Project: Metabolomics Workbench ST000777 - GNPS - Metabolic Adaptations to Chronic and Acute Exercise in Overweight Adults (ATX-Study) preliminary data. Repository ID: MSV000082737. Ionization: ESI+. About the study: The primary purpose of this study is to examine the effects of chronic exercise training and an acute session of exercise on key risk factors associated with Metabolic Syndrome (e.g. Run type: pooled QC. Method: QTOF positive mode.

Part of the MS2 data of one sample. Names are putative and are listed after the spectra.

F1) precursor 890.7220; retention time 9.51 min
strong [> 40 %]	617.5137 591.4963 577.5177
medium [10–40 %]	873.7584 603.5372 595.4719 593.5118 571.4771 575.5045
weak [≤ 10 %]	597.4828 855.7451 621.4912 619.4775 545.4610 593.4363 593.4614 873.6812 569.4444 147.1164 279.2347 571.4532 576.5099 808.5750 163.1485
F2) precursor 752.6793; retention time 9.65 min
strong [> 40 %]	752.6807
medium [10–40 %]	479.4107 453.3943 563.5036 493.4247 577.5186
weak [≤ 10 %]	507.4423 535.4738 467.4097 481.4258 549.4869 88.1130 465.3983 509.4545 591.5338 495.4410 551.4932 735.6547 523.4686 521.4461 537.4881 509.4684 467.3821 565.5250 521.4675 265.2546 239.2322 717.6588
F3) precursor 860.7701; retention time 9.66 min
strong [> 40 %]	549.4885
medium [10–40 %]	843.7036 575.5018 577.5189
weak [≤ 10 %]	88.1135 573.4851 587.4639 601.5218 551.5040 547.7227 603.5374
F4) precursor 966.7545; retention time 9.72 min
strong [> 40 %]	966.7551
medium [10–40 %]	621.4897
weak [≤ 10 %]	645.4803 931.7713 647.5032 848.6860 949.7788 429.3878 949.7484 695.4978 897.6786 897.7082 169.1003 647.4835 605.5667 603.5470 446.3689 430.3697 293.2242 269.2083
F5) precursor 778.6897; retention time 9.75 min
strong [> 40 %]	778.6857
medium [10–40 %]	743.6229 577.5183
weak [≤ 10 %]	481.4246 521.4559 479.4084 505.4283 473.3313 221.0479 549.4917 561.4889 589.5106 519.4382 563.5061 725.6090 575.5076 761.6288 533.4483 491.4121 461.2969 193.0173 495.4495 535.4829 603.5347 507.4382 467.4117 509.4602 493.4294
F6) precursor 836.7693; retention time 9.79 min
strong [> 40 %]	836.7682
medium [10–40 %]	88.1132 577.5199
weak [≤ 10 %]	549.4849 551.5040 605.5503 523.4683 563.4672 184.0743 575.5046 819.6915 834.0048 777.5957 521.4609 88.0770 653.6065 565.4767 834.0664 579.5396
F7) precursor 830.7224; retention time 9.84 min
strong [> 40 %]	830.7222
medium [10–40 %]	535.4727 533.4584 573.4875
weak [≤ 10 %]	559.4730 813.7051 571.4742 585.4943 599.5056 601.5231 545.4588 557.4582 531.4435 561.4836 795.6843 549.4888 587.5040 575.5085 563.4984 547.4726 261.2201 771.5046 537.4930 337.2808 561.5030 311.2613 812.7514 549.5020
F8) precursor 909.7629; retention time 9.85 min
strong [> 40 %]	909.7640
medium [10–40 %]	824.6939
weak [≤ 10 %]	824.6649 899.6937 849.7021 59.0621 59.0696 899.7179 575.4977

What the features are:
F1 (890.7220): Ion formula probably C57H96NO6+.
Assigned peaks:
  621.4912: C41H65O4+
  619.4775: C41H63O4+
  617.5137: C39H69O5+
  603.5372: C39H71O4+
  595.4719: C39H63O4+
  577.5177: C37H69O4+
  575.5045: C37H67O4+
F2 (752.6793): The ion is C46H90NO6+. (p = 1.00).
Assigned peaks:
  752.6807: C46H90NO6+ precursor
  735.6547: C46H87O6+ loss of NH3
  591.5338: C38H71O4+ loss of C8H19NO2
  577.5186: C37H69O4+ loss of C9H21NO2
  563.5036: C36H67O4+ loss of C10H23NO2
  549.4869: C35H65O4+
  537.4881: C34H65O4+
  535.4738: C34H63O4+
  507.4423: C32H59O4+
  495.4410: C31H59O4+
  493.4247: C31H57O4+
  481.4258: C30H57O4+
  479.4107: C30H55O4+
  467.4097: C29H55O4+
  453.3943: C28H53O4+
F3 (860.7701): C54H102NO6+; most likely C54H98O6 as [M+NH4]+. No structure assigned. Class: Glycerolipids.
Assigned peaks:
  577.5189: C37H69O4+
  575.5018: C37H67O4+
  549.4885: C35H65O4+
F4 (966.7545): The ion is C63H100NO6+. Class: Glycerolipids.
Assigned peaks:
  966.7551: C63H100NO6+ precursor
  647.5032: C43H67O4+
  645.4803: C42H63NO4+•
  621.4897: C41H65O4+
  605.5667: C43H73O+
  430.3697: C28H48NO2+
F5 (778.6897): Level 4: C48H92NO6+.
Assigned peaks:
  778.6857: C48H92NO6+ precursor
  603.5347: C39H71O4+ loss of C9H21NO2
  589.5106: C37H67NO4+•
  577.5183: C37H69O4+
  575.5076: C37H67O4+
  563.5061: C36H67O4+
  561.4889: C36H65O4+
  549.4917: C35H65O4+
  521.4559: C33H61O4+
  509.4602: C32H61O4+
  505.4283: C32H57O4+
  493.4294: C31H57O4+
  491.4121: C31H55O4+
  481.4246: C30H57O4+
  479.4084: C30H55O4+
  467.4117: C29H55O4+
F6 (836.7693): The ion is C52H102NO6+. Class: Glycerolipids.
Assigned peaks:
  836.7682: C52H102NO6+ precursor
  605.5503: C39H73O4+
  577.5199: C37H69O4+
  551.5040: C35H67O4+
F7 (830.7224): The ion is C52H96NO6+. Class: Glycerolipids.
Assigned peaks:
  830.7222: C52H96NO6+ precursor
  795.6843: C52H91O5+ loss of H2O + NH3
  601.5231: C39H69O4+
  599.5056: C39H67O4+
  587.5040: C38H67O4+
  575.5085: C37H67O4+
  573.4875: C37H65O4+
  571.4742: C37H63O4+
  559.4730: C36H63O4+
  557.4582: C36H61O4+
  549.4888: C35H65O4+
  547.4726: C35H63O4+
  545.4588: C35H61O4+
  535.4727: C34H63O4+
  533.4584: C34H61O4+
  531.4435: C34H59O4+
F8 (909.7629): The ion is C57H101N2O6+. This ion alone may not settle the call. (p = 0.95).
Assigned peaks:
  909.7640: C57H101N2O6+ precursor
  849.7021: C55H93O6+ loss of C2H8N2
  824.6939: C56H90NO3+ loss of CH11NO3
  824.6649: C51H88N2O6+•
